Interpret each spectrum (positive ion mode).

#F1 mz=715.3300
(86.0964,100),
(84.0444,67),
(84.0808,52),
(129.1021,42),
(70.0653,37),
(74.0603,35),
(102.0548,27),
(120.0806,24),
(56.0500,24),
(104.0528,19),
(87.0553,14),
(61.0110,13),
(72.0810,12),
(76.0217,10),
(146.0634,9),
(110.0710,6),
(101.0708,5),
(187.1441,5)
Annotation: Level 4: C25H55N4O17S+. Observed at 143 s.
Fragment ions: 187.1441 C9H19N2O2+ | 146.0634 C6H12NOS+ | 129.1021 C6H13N2O+ | 120.0806 C8H10N+ | 110.0710 C5H8N3+ | 104.0528 C4H10NS+ | 102.0548 C4H8NO2+ | 101.0708 C4H9N2O+ | 87.0553 C3H7N2O+ | 86.0964 C5H12N+ | 84.0808 C5H10N+ | 84.0444 C4H6NO+ | 76.0217 C2H6NS+ | 74.0603 C3H8NO+ | 72.0810 C4H10N+ | 70.0653 C4H8N+ | 61.0110 C2H5S+ | 56.0500 C3H6N+

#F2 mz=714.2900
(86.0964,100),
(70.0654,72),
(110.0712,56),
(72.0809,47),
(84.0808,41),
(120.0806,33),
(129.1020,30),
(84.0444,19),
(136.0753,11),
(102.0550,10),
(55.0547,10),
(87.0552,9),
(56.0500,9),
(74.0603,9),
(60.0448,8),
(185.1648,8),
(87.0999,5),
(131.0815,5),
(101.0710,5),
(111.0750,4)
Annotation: Best formula C28H47N3O18 as [M+H]+; not identified further. Observed at 147 s.
Fragment ions: 185.1648 C10H21N2O+ | 136.0753 C8H10NO+ | 131.0815 C5H11N2O2+ | 129.1020 C6H13N2O+ | 120.0806 C8H10N+ | 110.0712 C5H8N3+ | 102.0550 C4H8NO2+ | 101.0710 C4H9N2O+ | 87.0552 C3H7N2O+ | 86.0964 C5H12N+ | 84.0808 C5H10N+ | 84.0444 C4H6NO+ | 74.0603 C3H8NO+ | 72.0809 C4H10N+ | 70.0654 C4H8N+ | 60.0448 C2H6NO+ | 56.0500 C3H6N+ | 55.0547 C4H7+

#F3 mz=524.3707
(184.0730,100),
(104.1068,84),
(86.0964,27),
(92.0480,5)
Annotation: Composition C26H55NO7P+; not identified further. Likely class: Glycerophospholipids. Confidence 1.00. Observed at 254 s.
Fragment ions: 184.0730 C5H15NO4P+ | 104.1068 C5H14NO+ | 86.0964 C5H12N+

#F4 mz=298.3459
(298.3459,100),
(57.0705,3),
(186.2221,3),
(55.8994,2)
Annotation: Composition C20H44N+; not identified further. Confidence 0.98. Observed at 839 s.
Fragment ions: 298.3459 C20H44N+ precursor | 186.2221 C12H28N+ | 57.0705 C4H9+

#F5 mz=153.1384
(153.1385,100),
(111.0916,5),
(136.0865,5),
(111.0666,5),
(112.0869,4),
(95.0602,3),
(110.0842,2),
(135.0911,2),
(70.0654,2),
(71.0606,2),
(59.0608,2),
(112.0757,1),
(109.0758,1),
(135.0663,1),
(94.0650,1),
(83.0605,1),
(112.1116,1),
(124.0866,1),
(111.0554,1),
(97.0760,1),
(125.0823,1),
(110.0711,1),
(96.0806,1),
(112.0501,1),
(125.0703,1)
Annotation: Composition C9H17N2+; not identified further. Confidence 0.98. Observed at 843 s.
Fragment ions: 153.1385 C9H17N2+ precursor | 112.1116 C7H14N+ | 111.0916 C6H11N2+ | 109.0758 C6H9N2+ | 97.0760 C5H9N2+ | 96.0806 C6H10N+ | 95.0602 C5H7N2+ | 94.0650 C6H8N+ | 83.0605 C4H7N2+ | 71.0606 C3H7N2+ | 70.0654 C4H8N+ | 59.0608 C2H7N2+

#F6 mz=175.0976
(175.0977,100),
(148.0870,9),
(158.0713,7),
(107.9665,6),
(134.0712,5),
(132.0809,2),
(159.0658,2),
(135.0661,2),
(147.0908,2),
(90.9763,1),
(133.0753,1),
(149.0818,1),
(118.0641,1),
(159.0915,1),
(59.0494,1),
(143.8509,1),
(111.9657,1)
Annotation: Composition C9H11N4+; not identified further. Confidence 1.00. Observed at 850 s.
Fragment ions: 175.0977 C9H11N4+ precursor | 159.0658 C8H7N4+ | 158.0713 C9H8N3+ | 149.0818 C7H9N4+ | 148.0870 C8H10N3+ | 135.0661 C6H7N4+ | 134.0712 C7H8N3+ | 133.0753 C8H9N2+ | 118.0641 C8H8N+

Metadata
Acquired on: Q Exactive
Run type: blank
Title: ABX 3D Mouse Plates 22-28
